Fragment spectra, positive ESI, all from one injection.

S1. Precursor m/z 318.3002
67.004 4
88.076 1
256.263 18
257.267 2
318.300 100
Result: The ion is C18H40NO3+. RT = 17.8 min.
Peak assignments: m/z 318.300 C18H40NO3+ precursor; m/z 256.263 C16H34NO+ (C2H6O2 lost); m/z 88.076 C4H10NO+
Structure candidates, most likely first: N,N-bis(3-hydroxypropyl)dodecan-1-amine oxide, CCCCCCCCCCCC[N+]([O-])(CCCO)CCCO as [M+H]+ 0.12; dodecyl-tris(2-hydroxyethyl)azanium, CCCCCCCCCCCC[N+](CCO)(CCO)CCO as [M]+ 0.03; something else 0.85

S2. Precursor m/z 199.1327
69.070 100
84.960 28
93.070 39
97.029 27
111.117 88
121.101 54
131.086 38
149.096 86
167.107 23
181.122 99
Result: The ion is C11H19O3+. RT = 17.8 min.
Peak assignments: m/z 181.122 C11H17O2+ (H2O lost); m/z 167.107 C10H15O2+ (CH4O lost); m/z 149.096 C10H13O+ (CH6O2 lost); m/z 131.086 C10H11+ (CH8O3 lost); m/z 121.101 C9H13+ (C2H6O3 lost); m/z 111.117 C8H15+ (C3H4O3 lost); m/z 97.029 C5H5O2+; m/z 93.070 C7H9+; m/z 69.070 C5H9+

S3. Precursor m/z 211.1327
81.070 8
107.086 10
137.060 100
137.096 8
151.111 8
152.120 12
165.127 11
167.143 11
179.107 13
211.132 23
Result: The ion is C12H19O3+. RT = 17.9 min.
Peak assignments: m/z 211.132 C12H19O3+ precursor; m/z 179.107 C11H15O2+ (CH4O lost); m/z 167.143 C11H19O+ (CO2 lost); m/z 165.127 C11H17O+ (CH2O2 lost); m/z 151.111 C10H15O+ (C2H4O2 lost); m/z 137.096 C9H13O+ (C3H6O2 lost); m/z 137.060 C8H9O2+ (C4H10O lost); m/z 107.086 C8H11+; m/z 81.070 C6H9+

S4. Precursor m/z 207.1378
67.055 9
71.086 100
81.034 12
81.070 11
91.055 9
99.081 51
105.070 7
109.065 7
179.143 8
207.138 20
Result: The ion is C13H19O2+. RT = 17.9 min.
Peak assignments: m/z 207.138 C13H19O2+ precursor; m/z 179.143 C12H19O+ (CO lost); m/z 109.065 C7H9O+ (C6H10O lost); m/z 105.070 C8H9+; m/z 99.081 C6H11O+; m/z 91.055 C7H7+; m/z 81.070 C6H9+; m/z 81.034 C5H5O+; m/z 71.086 C5H11+; m/z 67.055 C5H7+

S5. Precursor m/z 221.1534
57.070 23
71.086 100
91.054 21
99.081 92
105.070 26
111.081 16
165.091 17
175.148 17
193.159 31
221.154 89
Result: The ion is C14H21O2+. RT = 18.0 min.
Peak assignments: m/z 221.154 C14H21O2+ precursor; m/z 193.159 C13H21O+ (CO lost); m/z 175.148 C13H19+ (CH2O2 lost); m/z 165.091 C10H13O2+ (C4H8 lost); m/z 111.081 C7H11O+; m/z 105.070 C8H9+; m/z 99.081 C6H11O+; m/z 91.054 C7H7+; m/z 71.086 C5H11+; m/z 57.070 C4H9+

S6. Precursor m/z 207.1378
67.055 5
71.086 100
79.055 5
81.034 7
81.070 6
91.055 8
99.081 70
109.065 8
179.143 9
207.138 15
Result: The ion is C13H19O2+. RT = 18.1 min.
Peak assignments: m/z 207.138 C13H19O2+ precursor; m/z 179.143 C12H19O+ (CO lost); m/z 109.065 C7H9O+ (C6H10O lost); m/z 99.081 C6H11O+; m/z 91.055 C7H7+; m/z 81.070 C6H9+; m/z 81.034 C5H5O+; m/z 79.055 C6H7+; m/z 71.086 C5H11+; m/z 67.055 C5H7+

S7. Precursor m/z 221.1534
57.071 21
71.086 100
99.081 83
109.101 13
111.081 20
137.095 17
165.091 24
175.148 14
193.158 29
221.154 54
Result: The ion is C14H21O2+. RT = 18.1 min.
Peak assignments: m/z 221.154 C14H21O2+ precursor; m/z 193.158 C13H21O+ (CO lost); m/z 175.148 C13H19+ (CH2O2 lost); m/z 165.091 C10H13O2+ (C4H8 lost); m/z 137.095 C9H13O+ (C5H8O lost); m/z 111.081 C7H11O+; m/z 109.101 C8H13+; m/z 99.081 C6H11O+; m/z 71.086 C5H11+; m/z 57.071 C4H9+

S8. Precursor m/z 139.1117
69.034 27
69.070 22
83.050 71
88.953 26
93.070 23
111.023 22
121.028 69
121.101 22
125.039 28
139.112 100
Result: The ion is C9H15O+. RT = 18.1 min.
Peak assignments: m/z 139.112 C9H15O+ precursor; m/z 121.101 C9H13+ (H2O lost); m/z 93.070 C7H9+ (C2H6O lost); m/z 83.050 C5H7O+ (C4H8 lost); m/z 69.070 C5H9+ (C4H6O lost); m/z 69.034 C4H5O+ (C5H10 lost)

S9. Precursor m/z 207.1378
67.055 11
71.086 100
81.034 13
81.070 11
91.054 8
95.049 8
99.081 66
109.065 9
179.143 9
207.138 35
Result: The ion is C13H19O2+. RT = 18.2 min.
Peak assignments: m/z 207.138 C13H19O2+ precursor; m/z 179.143 C12H19O+ (CO lost); m/z 109.065 C7H9O+ (C6H10O lost); m/z 99.081 C6H11O+; m/z 95.049 C6H7O+; m/z 91.054 C7H7+; m/z 81.070 C6H9+; m/z 81.034 C5H5O+; m/z 71.086 C5H11+; m/z 67.055 C5H7+

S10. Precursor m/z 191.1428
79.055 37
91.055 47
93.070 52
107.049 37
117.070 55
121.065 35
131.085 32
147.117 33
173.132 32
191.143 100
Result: The ion is C13H19O+. RT = 18.3 min.
Peak assignments: m/z 191.143 C13H19O+ precursor; m/z 173.132 C13H17+ (H2O lost); m/z 147.117 C11H15+ (C2H4O lost); m/z 131.085 C10H11+ (C3H8O lost); m/z 121.065 C8H9O+ (C5H10 lost); m/z 117.070 C9H9+ (C4H10O lost); m/z 107.049 C7H7O+ (C6H12 lost); m/z 93.070 C7H9+ (C6H10O lost); m/z 91.055 C7H7+; m/z 79.055 C6H7+

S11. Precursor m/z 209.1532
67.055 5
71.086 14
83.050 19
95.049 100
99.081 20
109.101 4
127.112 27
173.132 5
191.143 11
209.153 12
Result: The ion is C13H21O2+. RT = 18.3 min.
Peak assignments: m/z 209.153 C13H21O2+ precursor; m/z 191.143 C13H19O+ (H2O lost); m/z 173.132 C13H17+ (2 H2O lost); m/z 127.112 C8H15O+ (C5H6O lost); m/z 109.101 C8H13+; m/z 99.081 C6H11O+; m/z 95.049 C6H7O+; m/z 83.050 C5H7O+; m/z 71.086 C5H11+; m/z 67.055 C5H7+

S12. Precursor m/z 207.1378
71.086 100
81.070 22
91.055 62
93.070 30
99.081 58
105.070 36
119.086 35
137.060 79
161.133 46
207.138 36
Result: The ion is C13H19O2+. RT = 18.3 min.
Peak assignments: m/z 207.138 C13H19O2+ precursor; m/z 161.133 C12H17+ (CH2O2 lost); m/z 137.060 C8H9O2+ (C5H10 lost); m/z 119.086 C9H11+ (C4H8O2 lost); m/z 105.070 C8H9+; m/z 99.081 C6H11O+; m/z 93.070 C7H9+; m/z 91.055 C7H7+; m/z 81.070 C6H9+; m/z 71.086 C5H11+

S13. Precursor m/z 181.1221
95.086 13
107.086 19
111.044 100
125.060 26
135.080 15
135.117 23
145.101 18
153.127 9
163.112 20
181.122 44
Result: The ion is C11H17O2+. RT = 18.3 min.
Peak assignments: m/z 181.122 C11H17O2+ precursor; m/z 163.112 C11H15O+ (H2O lost); m/z 153.127 C10H17O+ (CO lost); m/z 145.101 C11H13+ (2 H2O lost); m/z 135.117 C10H15+ (CH2O2 lost); m/z 135.080 C9H11O+ (C2H6O lost); m/z 125.060 C7H9O2+ (C4H8 lost); m/z 111.044 C6H7O2+ (C5H10 lost); m/z 107.086 C8H11+ (C3H6O2 lost); m/z 95.086 C7H11+ (C4H6O2 lost)

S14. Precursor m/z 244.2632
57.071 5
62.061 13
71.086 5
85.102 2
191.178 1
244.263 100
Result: Ion C15H34NO+, likely [M+H]+ of C15H33NO; structure open. RT = 18.3 min.
Peak assignments: m/z 244.263 C15H34NO+ precursor; m/z 85.102 C6H13+; m/z 71.086 C5H11+; m/z 62.061 C2H8NO+; m/z 57.071 C4H9+
Structure candidates for C15H33NO [M+H]+, most likely first: 2-(tridecan-2-ylamino)ethanol, CCCCCCCCCCCC(C)NCCO 0.16; something else 0.84

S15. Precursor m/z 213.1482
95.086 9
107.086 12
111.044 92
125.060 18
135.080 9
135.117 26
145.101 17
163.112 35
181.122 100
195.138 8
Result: The ion is C12H21O3+. RT = 18.4 min.
Peak assignments: m/z 195.138 C12H19O2+ (H2O lost); m/z 181.122 C11H17O2+ (CH4O lost); m/z 163.112 C11H15O+ (CH6O2 lost); m/z 145.101 C11H13+ (CH8O3 lost); m/z 135.117 C10H15+ (C2H6O3 lost); m/z 135.080 C9H11O+ (C3H10O2 lost); m/z 125.060 C7H9O2+ (C5H12O lost); m/z 111.044 C6H7O2+; m/z 107.086 C8H11+; m/z 95.086 C7H11+

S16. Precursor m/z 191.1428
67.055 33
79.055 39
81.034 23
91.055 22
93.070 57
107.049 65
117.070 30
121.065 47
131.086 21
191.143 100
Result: The ion is C13H19O+. RT = 18.4 min.
Peak assignments: m/z 191.143 C13H19O+ precursor; m/z 131.086 C10H11+ (C3H8O lost); m/z 121.065 C8H9O+ (C5H10 lost); m/z 117.070 C9H9+ (C4H10O lost); m/z 107.049 C7H7O+ (C6H12 lost); m/z 93.070 C7H9+ (C6H10O lost); m/z 91.055 C7H7+; m/z 81.034 C5H5O+; m/z 79.055 C6H7+; m/z 67.055 C5H7+

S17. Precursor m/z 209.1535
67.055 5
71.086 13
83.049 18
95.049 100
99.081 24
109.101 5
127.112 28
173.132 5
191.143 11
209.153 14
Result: The ion is C13H21O2+. RT = 18.4 min.
Peak assignments: m/z 209.153 C13H21O2+ precursor; m/z 191.143 C13H19O+ (H2O lost); m/z 173.132 C13H17+ (2 H2O lost); m/z 127.112 C8H15O+ (C5H6O lost); m/z 109.101 C8H13+; m/z 99.081 C6H11O+; m/z 95.049 C6H7O+; m/z 83.049 C5H7O+; m/z 71.086 C5H11+; m/z 67.055 C5H7+

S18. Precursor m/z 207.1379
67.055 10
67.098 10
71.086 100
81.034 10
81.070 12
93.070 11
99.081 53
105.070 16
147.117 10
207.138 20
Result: The ion is C13H19O2+. RT = 18.4 min.
Peak assignments: m/z 207.138 C13H19O2+ precursor; m/z 147.117 C11H15+ (C2H4O2 lost); m/z 105.070 C8H9+; m/z 99.081 C6H11O+; m/z 93.070 C7H9+; m/z 81.070 C6H9+; m/z 81.034 C5H5O+; m/z 71.086 C5H11+; m/z 67.055 C5H7+

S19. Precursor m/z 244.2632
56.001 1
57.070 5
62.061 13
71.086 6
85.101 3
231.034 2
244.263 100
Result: Ion C15H34NO+, likely [M+H]+ of C15H33NO; structure open. RT = 18.5 min.
Peak assignments: m/z 244.263 C15H34NO+ precursor; m/z 85.101 C6H13+; m/z 71.086 C5H11+; m/z 62.061 C2H8NO+; m/z 57.070 C4H9+
Structure candidates for C15H33NO [M+H]+, most likely first: 2-(tridecan-2-ylamino)ethanol, CCCCCCCCCCCC(C)NCCO 0.16; something else 0.84

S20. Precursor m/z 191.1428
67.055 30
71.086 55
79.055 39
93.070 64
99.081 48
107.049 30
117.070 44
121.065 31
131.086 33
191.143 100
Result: The ion is C13H19O+. RT = 18.5 min.
Peak assignments: m/z 191.143 C13H19O+ precursor; m/z 131.086 C10H11+ (C3H8O lost); m/z 121.065 C8H9O+ (C5H10 lost); m/z 117.070 C9H9+ (C4H10O lost); m/z 107.049 C7H7O+ (C6H12 lost); m/z 99.081 C6H11O+ (C7H8 lost); m/z 93.070 C7H9+ (C6H10O lost); m/z 79.055 C6H7+; m/z 71.086 C5H11+; m/z 67.055 C5H7+

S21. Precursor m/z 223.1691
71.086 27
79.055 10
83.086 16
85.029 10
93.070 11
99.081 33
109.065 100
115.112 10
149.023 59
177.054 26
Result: The ion is C14H23O2+. RT = 18.5 min.
Peak assignments: m/z 115.112 C7H15O+; m/z 109.065 C7H9O+; m/z 99.081 C6H11O+; m/z 93.070 C7H9+; m/z 85.029 C4H5O2+; m/z 83.086 C6H11+; m/z 79.055 C6H7+; m/z 71.086 C5H11+

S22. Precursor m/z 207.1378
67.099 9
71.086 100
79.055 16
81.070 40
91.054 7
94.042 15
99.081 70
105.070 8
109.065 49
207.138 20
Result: The ion is C13H19O2+. RT = 18.5 min.
Peak assignments: m/z 207.138 C13H19O2+ precursor; m/z 109.065 C7H9O+ (C6H10O lost); m/z 105.070 C8H9+; m/z 99.081 C6H11O+; m/z 94.042 C6H6O+•; m/z 91.054 C7H7+; m/z 81.070 C6H9+; m/z 79.055 C6H7+; m/z 71.086 C5H11+

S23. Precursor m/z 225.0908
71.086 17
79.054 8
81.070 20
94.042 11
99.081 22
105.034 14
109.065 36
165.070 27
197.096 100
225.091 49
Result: The ion is C15H13O2+. RT = 18.5 min.
Peak assignments: m/z 225.091 C15H13O2+ precursor; m/z 197.096 C14H13O+ (CO lost); m/z 165.070 C13H9+ (C2H4O2 lost); m/z 109.065 C7H9O+; m/z 105.034 C7H5O+; m/z 94.042 C6H6O+•; m/z 79.054 C6H7+

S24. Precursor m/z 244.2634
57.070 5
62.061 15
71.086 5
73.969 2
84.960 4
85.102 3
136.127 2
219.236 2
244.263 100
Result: Ion C15H34NO+, likely [M+H]+ of C15H33NO; structure open. RT = 18.6 min.
Peak assignments: m/z 244.263 C15H34NO+ precursor; m/z 85.102 C6H13+; m/z 71.086 C5H11+; m/z 62.061 C2H8NO+; m/z 57.070 C4H9+
Structure candidates for C15H33NO [M+H]+, most likely first: 2-(tridecan-2-ylamino)ethanol, CCCCCCCCCCCC(C)NCCO 0.15; something else 0.85

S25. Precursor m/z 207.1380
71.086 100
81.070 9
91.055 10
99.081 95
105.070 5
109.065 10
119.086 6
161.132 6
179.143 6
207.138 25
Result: The ion is C13H19O2+. RT = 18.6 min.
Peak assignments: m/z 207.138 C13H19O2+ precursor; m/z 179.143 C12H19O+ (CO lost); m/z 161.132 C12H17+ (CH2O2 lost); m/z 119.086 C9H11+ (C4H8O2 lost); m/z 109.065 C7H9O+ (C6H10O lost); m/z 105.070 C8H9+; m/z 99.081 C6H11O+; m/z 91.055 C7H7+; m/z 81.070 C6H9+; m/z 71.086 C5H11+

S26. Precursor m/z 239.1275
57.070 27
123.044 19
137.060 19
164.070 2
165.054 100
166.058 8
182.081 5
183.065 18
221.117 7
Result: The ion is C13H19O4+. RT = 18.7 min.
Peak assignments: m/z 221.117 C13H17O3+ (H2O lost); m/z 183.065 C9H11O4+ (C4H8 lost); m/z 165.054 C9H9O3+ (C4H10O lost); m/z 137.060 C8H9O2+; m/z 123.044 C7H7O2+; m/z 57.070 C4H9+

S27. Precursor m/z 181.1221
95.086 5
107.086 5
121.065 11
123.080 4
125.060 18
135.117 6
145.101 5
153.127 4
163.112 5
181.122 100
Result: Ion C11H17O2+, likely [M+H]+ of C11H16O2; structure open. RT = 18.7 min.
Peak assignments: m/z 181.122 C11H17O2+ precursor; m/z 163.112 C11H15O+ (H2O lost); m/z 153.127 C10H17O+ (CO lost); m/z 145.101 C11H13+ (2 H2O lost); m/z 135.117 C10H15+ (CH2O2 lost); m/z 125.060 C7H9O2+ (C4H8 lost); m/z 123.080 C8H11O+ (C3H6O lost); m/z 121.065 C8H9O+ (C3H8O lost); m/z 107.086 C8H11+ (C3H6O2 lost); m/z 95.086 C7H11+ (C4H6O2 lost)

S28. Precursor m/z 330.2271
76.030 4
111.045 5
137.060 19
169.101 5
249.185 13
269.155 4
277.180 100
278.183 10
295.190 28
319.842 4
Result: Ion C17H32NO5+, likely [M+NH4]+ of C17H28O5; structure open. RT = 18.7 min.
Peak assignments: m/z 295.190 C17H27O4+ (H2O + NH3 lost); m/z 277.180 C17H25O3+ (2 H2O + NH3 lost); m/z 249.185 C16H25O2+ (CH7NO3 lost); m/z 169.101 C13H13+; m/z 137.060 C8H9O2+; m/z 111.045 C6H7O2+
Structure candidates for C17H28O5 [M+NH4]+, most likely first: 11-(2-hydroxy-3,4-dimethyl-5-oxofuran-2-yl)undecanoic acid, CC1=C(C)C(O)(CCCCCCCCCCC(=O)O)OC1=O 0.41; O=C(O)CCCCCCCCCCCCC1=CC(=O)OC1O (in silico) 0.03; something else 0.56

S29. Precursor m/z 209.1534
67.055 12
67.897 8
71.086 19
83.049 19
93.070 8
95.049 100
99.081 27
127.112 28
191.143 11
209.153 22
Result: The ion is C13H21O2+. RT = 18.7 min.
Peak assignments: m/z 209.153 C13H21O2+ precursor; m/z 191.143 C13H19O+ (H2O lost); m/z 127.112 C8H15O+ (C5H6O lost); m/z 99.081 C6H11O+; m/z 95.049 C6H7O+; m/z 93.070 C7H9+; m/z 83.049 C5H7O+; m/z 71.086 C5H11+; m/z 67.055 C5H7+

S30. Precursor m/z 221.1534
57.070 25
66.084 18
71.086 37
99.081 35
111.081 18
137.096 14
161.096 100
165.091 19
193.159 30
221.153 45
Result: The ion is C14H21O2+. RT = 18.8 min.
Peak assignments: m/z 221.153 C14H21O2+ precursor; m/z 193.159 C13H21O+ (CO lost); m/z 165.091 C10H13O2+ (C4H8 lost); m/z 161.096 C11H13O+ (C3H8O lost); m/z 137.096 C9H13O+ (C5H8O lost); m/z 111.081 C7H11O+; m/z 99.081 C6H11O+; m/z 71.086 C5H11+; m/z 57.070 C4H9+

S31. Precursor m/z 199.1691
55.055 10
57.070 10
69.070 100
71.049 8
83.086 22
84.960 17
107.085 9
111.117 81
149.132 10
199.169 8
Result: The ion is C12H23O2+. RT = 18.8 min.
Peak assignments: m/z 199.169 C12H23O2+ precursor; m/z 111.117 C8H15+ (C4H8O2 lost); m/z 107.085 C8H11+ (C4H12O2 lost); m/z 83.086 C6H11+; m/z 71.049 C4H7O+; m/z 69.070 C5H9+; m/z 57.070 C4H9+; m/z 55.055 C4H7+
Structure candidates, most likely first: CC(C)C(=O)OCC(C)(C)C(O)C(C)C as [M+H-H2O]+ 0.16; (1-hydroxy-2,2,4-trimethylpentan-3-yl) 2-methylpropanoate, CC(C)C(=O)OC(C(C)C)C(C)(C)CO as [M+H-H2O]+ 0.07; [(Z)-oct-5-enyl] 2-methylpropanoate, CCC=CCCCCOC(=O)C(C)C as [M+H]+ 0.04; something else 0.73

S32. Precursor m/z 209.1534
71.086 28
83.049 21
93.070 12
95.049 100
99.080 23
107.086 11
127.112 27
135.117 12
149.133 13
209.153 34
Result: The ion is C13H21O2+. RT = 18.8 min.
Peak assignments: m/z 209.153 C13H21O2+ precursor; m/z 149.133 C11H17+ (C2H4O2 lost); m/z 135.117 C10H15+ (C3H6O2 lost); m/z 127.112 C8H15O+ (C5H6O lost); m/z 107.086 C8H11+; m/z 99.080 C6H11O+; m/z 95.049 C6H7O+; m/z 93.070 C7H9+; m/z 83.049 C5H7O+; m/z 71.086 C5H11+

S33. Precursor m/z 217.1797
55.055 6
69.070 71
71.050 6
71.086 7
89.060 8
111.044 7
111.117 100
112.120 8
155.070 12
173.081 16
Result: Ion C12H25O3+, likely [M+H]+ of C12H24O3; structure open. RT = 18.9 min.
Peak assignments: m/z 111.117 C8H15+; m/z 71.086 C5H11+; m/z 71.050 C4H7O+; m/z 69.070 C5H9+; m/z 55.055 C4H7+
Structure candidates for C12H24O3 [M+H]+, most likely first: CC(C)C(=O)OCC(C)(C)C(O)C(C)C 0.19; (1-hydroxy-2,2,4-trimethylpentan-3-yl) 2-methylpropanoate, CC(C)C(=O)OC(C(C)C)C(C)(C)CO 0.05; something else 0.76

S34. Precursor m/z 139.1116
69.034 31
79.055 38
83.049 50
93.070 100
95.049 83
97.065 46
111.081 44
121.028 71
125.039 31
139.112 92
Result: The ion is C9H15O+. RT = 19.1 min.
Peak assignments: m/z 139.112 C9H15O+ precursor; m/z 111.081 C7H11O+ (C2H4 lost); m/z 97.065 C6H9O+ (C3H6 lost); m/z 95.049 C6H7O+ (C3H8 lost); m/z 93.070 C7H9+ (C2H6O lost); m/z 83.049 C5H7O+ (C4H8 lost); m/z 79.055 C6H7+ (C3H8O lost); m/z 69.034 C4H5O+ (C5H10 lost)

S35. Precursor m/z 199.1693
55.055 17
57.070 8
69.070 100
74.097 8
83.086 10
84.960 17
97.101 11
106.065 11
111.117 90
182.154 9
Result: The ion is C12H23O2+. RT = 19.1 min.
Peak assignments: m/z 111.117 C8H15+ (C4H8O2 lost); m/z 97.101 C7H13+; m/z 83.086 C6H11+; m/z 69.070 C5H9+; m/z 57.070 C4H9+; m/z 55.055 C4H7+
Structure candidates, most likely first: CC(C)C(=O)OCC(C)(C)C(O)C(C)C as [M+H-H2O]+ 0.16; (1-hydroxy-2,2,4-trimethylpentan-3-yl) 2-methylpropanoate, CC(C)C(=O)OC(C(C)C)C(C)(C)CO as [M+H-H2O]+ 0.07; [(Z)-oct-5-enyl] 2-methylpropanoate, CCC=CCCCCOC(=O)C(C)C as [M+H]+ 0.04; something else 0.73

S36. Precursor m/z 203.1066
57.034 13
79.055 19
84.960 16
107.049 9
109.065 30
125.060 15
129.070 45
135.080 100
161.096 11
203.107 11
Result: The ion is C13H15O2+. RT = 19.2 min.
Peak assignments: m/z 203.107 C13H15O2+ precursor; m/z 161.096 C11H13O+ (C2H2O lost); m/z 135.080 C9H11O+ (C4H4O lost); m/z 129.070 C10H9+ (C3H6O2 lost); m/z 125.060 C7H9O2+ (C6H6 lost); m/z 109.065 C7H9O+ (C6H6O lost); m/z 107.049 C7H7O+ (C6H8O lost); m/z 79.055 C6H7+; m/z 57.034 C3H5O+

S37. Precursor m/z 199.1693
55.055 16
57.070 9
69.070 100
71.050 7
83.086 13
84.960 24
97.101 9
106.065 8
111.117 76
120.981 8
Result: The ion is C12H23O2+. RT = 19.2 min.
Peak assignments: m/z 111.117 C8H15+ (C4H8O2 lost); m/z 97.101 C7H13+; m/z 83.086 C6H11+; m/z 71.050 C4H7O+; m/z 69.070 C5H9+; m/z 57.070 C4H9+; m/z 55.055 C4H7+
Structure candidates, most likely first: CC(C)C(=O)OCC(C)(C)C(O)C(C)C as [M+H-H2O]+ 0.16; (1-hydroxy-2,2,4-trimethylpentan-3-yl) 2-methylpropanoate, CC(C)C(=O)OC(C(C)C)C(C)(C)CO as [M+H-H2O]+ 0.07; [(Z)-oct-5-enyl] 2-methylpropanoate, CCC=CCCCCOC(=O)C(C)C as [M+H]+ 0.04; something else 0.73

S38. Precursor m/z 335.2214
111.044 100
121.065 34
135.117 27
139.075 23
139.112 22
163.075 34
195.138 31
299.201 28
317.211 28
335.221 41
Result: The ion is C20H31O4+. RT = 19.3 min.
Peak assignments: m/z 335.221 C20H31O4+ precursor; m/z 317.211 C20H29O3+ (H2O lost); m/z 299.201 C20H27O2+ (2 H2O lost); m/z 195.138 C12H19O2+; m/z 163.075 C10H11O2+; m/z 139.112 C9H15O+; m/z 139.075 C8H11O2+; m/z 135.117 C10H15+; m/z 121.065 C8H9O+; m/z 111.044 C6H7O2+

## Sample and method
Organism: Pavona decussata
Instrument: ThermoTM Q-ExactiveTM mass spectrometer
Preparation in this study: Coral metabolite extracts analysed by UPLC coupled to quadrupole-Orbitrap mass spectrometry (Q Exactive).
Sample metadata: material: coral
Project: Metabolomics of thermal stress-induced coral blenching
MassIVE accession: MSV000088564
